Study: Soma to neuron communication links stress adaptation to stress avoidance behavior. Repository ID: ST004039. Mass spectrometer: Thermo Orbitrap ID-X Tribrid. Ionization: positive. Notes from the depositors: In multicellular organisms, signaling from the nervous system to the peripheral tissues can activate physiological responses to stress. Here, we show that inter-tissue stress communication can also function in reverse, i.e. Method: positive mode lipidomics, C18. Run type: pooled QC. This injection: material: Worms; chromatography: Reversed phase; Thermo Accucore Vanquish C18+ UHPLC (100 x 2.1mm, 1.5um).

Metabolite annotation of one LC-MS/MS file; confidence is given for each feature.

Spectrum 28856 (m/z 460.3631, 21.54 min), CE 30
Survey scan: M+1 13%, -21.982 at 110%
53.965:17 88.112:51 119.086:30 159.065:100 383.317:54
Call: Composition C25H50NO6+; not identified further.
Fragment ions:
- m/z 119.086 C9H11+
- m/z 159.065 C7H11O4+

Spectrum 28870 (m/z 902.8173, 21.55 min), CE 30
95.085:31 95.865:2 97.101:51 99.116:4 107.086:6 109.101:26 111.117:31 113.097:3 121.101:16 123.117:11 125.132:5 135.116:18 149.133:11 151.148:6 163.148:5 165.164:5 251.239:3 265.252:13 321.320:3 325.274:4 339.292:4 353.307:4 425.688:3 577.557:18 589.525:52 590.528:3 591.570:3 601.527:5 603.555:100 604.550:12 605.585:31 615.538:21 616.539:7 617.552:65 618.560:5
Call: Composition C57H108NO6+; not identified further.
Fragment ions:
- m/z 95.085 C7H11+
- m/z 97.101 C7H13+
- m/z 107.086 C8H11+
- m/z 109.101 C8H13+
- m/z 111.117 C8H15+
- m/z 121.101 C9H13+
- m/z 123.117 C9H15+
- m/z 125.132 C9H17+
- m/z 135.116 C10H15+
- m/z 149.133 C11H17+
- m/z 151.148 C11H19+
- m/z 163.148 C12H19+
- m/z 165.164 C12H21+
- m/z 265.252 C18H33O+
- m/z 603.555 C36H75O6+
- m/z 604.550 C35H74NO6+
- m/z 605.585 C40H77O3+

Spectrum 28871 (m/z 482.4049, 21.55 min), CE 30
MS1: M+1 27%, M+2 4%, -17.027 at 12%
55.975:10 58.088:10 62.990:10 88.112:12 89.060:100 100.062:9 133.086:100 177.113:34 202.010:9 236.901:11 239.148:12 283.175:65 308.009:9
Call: Likely formula C25H52O7 ([M+NH4]+, ion C25H56NO7+).
Fragment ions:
- m/z 239.148 C10H23O6+
- m/z 283.175 C12H27O7+
Ranked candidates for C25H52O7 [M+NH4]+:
- 0.28 CCCCCCCCCCCCCOCCOCCOCCOCCOCCOCCO
- 0.06 CCCCCCCCCCCC(C)OCCOCCOCCOCCOCCOCCO (in silico)
- 0.66 other
